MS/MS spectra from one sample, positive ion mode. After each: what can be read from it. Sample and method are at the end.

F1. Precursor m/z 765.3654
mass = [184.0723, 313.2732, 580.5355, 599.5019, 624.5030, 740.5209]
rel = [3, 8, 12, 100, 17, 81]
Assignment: Unknown. Retention time: 388 s.

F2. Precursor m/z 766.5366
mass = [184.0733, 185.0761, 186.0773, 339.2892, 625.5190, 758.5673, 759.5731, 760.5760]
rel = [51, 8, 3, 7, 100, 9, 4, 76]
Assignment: The ion is C43H77NO8P+. Confidence 1.00. Retention time: 393 s.
Annotated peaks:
  184.0733 = C5H15NO4P+
  339.2892 = C21H39O3+
  625.5190 = C41H69O4+

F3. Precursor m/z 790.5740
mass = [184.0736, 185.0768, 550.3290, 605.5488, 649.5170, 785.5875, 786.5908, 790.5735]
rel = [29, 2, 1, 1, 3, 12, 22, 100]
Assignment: Lipid: PC O-38:7 (C46H80NO7P, [M+H]+). Retention time: 395 s.
Annotated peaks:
  184.0736 = C5H15NO4P+
  790.5735 = precursor

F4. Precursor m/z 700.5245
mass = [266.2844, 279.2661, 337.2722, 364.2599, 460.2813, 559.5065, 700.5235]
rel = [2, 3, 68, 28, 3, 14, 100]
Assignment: The ion is C39H75NO7P+. Class: Glycerophospholipids. Confidence 1.00. Retention time: 411 s.
Annotated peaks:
  279.2661 = C19H35O+
  337.2722 = C21H37O3+
  364.2599 = C18H39NO4P+
  460.2813 = C23H43NO6P+
  559.5065 = C37H67O3+
  700.5235 = precursor

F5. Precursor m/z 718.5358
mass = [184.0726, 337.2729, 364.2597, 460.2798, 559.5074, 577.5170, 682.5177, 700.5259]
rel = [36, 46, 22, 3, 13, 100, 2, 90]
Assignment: The ion is C39H77NO8P+. Confidence 0.99. Retention time: 411 s.
Annotated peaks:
  184.0726 = C5H15NO4P+
  337.2729 = C21H37O3+
  364.2597 = C18H39NO4P+
  559.5074 = C37H67O3+
  577.5170 = C37H69O4+
  700.5259 = C39H75NO7P+ (H2O lost)

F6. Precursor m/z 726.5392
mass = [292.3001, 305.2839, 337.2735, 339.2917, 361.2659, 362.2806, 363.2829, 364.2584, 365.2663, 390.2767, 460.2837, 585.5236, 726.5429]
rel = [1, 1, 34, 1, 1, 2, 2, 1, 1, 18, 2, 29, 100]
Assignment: Lipid PE O-36:4 (C41H76NO7P, [M+H]+); chains and positions are not fixed. Confidence 0.99. Retention time: 413 s.
Annotated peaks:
  337.2735 = C21H37O3+
  362.2806 = C19H41NO3P+
  460.2837 = C23H43NO6P+
  585.5236 = C39H69O3+
  726.5429 = precursor

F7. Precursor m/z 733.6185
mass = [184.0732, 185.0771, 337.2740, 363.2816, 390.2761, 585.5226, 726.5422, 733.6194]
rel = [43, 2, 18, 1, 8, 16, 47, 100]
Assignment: [M+H]+ of SM 36:0;O2, C41H85N2O6P (rule-based lipid annotation). Retention time: 413 s.
Annotated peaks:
  184.0732 = C5H15NO4P+
  733.6194 = precursor

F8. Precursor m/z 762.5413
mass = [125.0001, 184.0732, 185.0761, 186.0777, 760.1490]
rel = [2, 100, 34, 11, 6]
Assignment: Lipid: PC O-36:7 (C44H76NO7P, [M+H]+). Retention time: 414 s.
Annotated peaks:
  184.0732 = C5H15NO4P+

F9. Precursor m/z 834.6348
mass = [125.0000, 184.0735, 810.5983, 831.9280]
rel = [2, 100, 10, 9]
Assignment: Formula only (level 4): ion C49H89NO7P+; adduct uncertain. Retention time: 415 s.
Annotated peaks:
  184.0735 = C5H15NO4P+

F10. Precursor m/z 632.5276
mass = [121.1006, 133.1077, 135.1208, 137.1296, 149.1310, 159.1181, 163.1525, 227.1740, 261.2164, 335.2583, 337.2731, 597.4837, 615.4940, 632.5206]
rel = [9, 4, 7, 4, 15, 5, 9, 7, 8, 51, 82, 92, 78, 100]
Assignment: Likely formula C39H66O5 ([M+NH4]+, ion C39H70NO5+). Class: Glycerolipids. Confidence 0.98. Retention time: 418 s.
Annotated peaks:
  121.1006 = C9H13+
  149.1310 = C11H17+
  335.2583 = C21H35O3+
  337.2731 = C21H37O3+
  597.4837 = C39H65O4+ (H2O + NH3 lost)
  615.4940 = C39H67O5+ (NH3 lost)
  632.5206 = precursor

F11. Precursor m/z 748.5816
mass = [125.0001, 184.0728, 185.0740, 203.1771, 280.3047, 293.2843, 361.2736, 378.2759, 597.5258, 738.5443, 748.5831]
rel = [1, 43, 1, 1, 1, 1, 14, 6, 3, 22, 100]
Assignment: Fragments are those of a phosphatidylcholine. Mass fits PC 33:0, C41H82NO8P, as [M+H]+. Retention time: 421 s.
Annotated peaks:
  184.0728 = C5H15NO4P+
  361.2736 = C23H37O3+
  597.5258 = C40H69O3+
  748.5831 = precursor

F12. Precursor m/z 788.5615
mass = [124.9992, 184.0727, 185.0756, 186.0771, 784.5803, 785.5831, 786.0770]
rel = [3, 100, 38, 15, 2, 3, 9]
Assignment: ether phosphatidylcholine; PC O-38:8; C46H78NO7P; [M+H]+. Retention time: 428 s.
Annotated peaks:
  184.0727 = C5H15NO4P+

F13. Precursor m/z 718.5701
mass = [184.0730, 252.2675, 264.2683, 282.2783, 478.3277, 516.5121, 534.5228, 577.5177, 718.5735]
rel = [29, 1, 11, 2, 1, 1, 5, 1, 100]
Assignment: [M+H]+ of PC O-32:1, C40H80NO7P (rule-based lipid annotation). Sum composition; the individual chains are not resolved. Retention time: 429 s.
Annotated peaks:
  184.0730 = C5H15NO4P+
  252.2675 = C17H34N+
  264.2683 = C18H34N+
  282.2783 = C18H36NO+
  534.5228 = C35H68NO2+
  577.5177 = C37H69O4+
  718.5735 = precursor

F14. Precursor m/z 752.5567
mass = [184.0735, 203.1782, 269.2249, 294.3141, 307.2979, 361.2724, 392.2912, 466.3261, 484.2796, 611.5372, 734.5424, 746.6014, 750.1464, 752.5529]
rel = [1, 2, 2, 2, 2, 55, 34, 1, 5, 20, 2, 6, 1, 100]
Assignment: The ion is C43H79NO7P+. Class: Glycerophospholipids. Confidence 0.99. Retention time: 440 s.
Annotated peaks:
  307.2979 = C21H39O+
  361.2724 = C23H37O3+
  484.2796 = C25H43NO6P+
  611.5372 = C41H71O3+
  734.5424 = C43H77NO6P+ (H2O lost)
  752.5529 = precursor

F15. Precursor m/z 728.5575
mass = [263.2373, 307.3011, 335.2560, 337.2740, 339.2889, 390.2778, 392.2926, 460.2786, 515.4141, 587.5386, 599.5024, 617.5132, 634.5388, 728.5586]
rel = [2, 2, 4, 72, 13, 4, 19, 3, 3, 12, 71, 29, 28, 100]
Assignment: Likely formula C41H78NO7P ([M+H]+, ion C41H79NO7P+). Confidence 0.99. Retention time: 441 s.
Annotated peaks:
  335.2560 = C21H35O3+
  337.2740 = C21H37O3+
  339.2889 = C21H39O3+
  587.5386 = C39H71O3+
  599.5024 = C39H67O4+
  728.5586 = precursor

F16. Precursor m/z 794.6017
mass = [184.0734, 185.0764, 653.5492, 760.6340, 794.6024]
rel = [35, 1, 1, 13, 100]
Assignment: Level 3: PC O-38:5 | C46H84NO7P | [M+H]+. Retention time: 442 s.
Annotated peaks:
  184.0734 = C5H15NO4P+
  794.6024 = precursor

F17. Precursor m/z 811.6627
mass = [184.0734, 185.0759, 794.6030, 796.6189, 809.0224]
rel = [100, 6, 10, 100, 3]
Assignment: Fragments are those of a sphingomyelin. Mass fits SM 42:3;O2, C47H91N2O6P, as [M+H]+. Retention time: 442 s.
Annotated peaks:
  184.0734 = C5H15NO4P+

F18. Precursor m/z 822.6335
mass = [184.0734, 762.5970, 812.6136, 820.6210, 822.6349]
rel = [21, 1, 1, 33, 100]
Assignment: [M+H]+ of PC O-40:5, C48H88NO7P (rule-based lipid annotation). Retention time: 443 s.
Annotated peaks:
  184.0734 = C5H15NO4P+
  822.6349 = precursor

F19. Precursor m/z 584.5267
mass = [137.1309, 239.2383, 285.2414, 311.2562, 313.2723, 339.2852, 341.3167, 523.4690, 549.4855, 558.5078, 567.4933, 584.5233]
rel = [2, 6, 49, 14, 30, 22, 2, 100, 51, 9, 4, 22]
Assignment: [M+NH4]+ of DG 32:1, C35H66O5 (rule-based lipid annotation). Retention time: 446 s.
Annotated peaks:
  239.2383 = C16H31O+
  285.2414 = C17H33O3+
  311.2562 = C19H35O3+
  313.2723 = C19H37O3+
  523.4690 = C33H63O4+ (C2H7NO lost)
  549.4855 = C35H65O4+ (H2O + NH3 lost)
  558.5078 = C33H68NO5+ (C2H2 lost)
  584.5233 = precursor

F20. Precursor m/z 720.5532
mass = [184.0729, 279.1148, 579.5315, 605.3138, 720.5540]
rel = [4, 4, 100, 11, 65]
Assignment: PE 34:0, C39H78NO8P, [M+H]+; phosphatidylethanolamine by its class-specific fragments. Retention time: 447 s.
Annotated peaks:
  579.5315 = C37H71O4+
  720.5540 = precursor

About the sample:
Sample: run type: pooled QC
Title: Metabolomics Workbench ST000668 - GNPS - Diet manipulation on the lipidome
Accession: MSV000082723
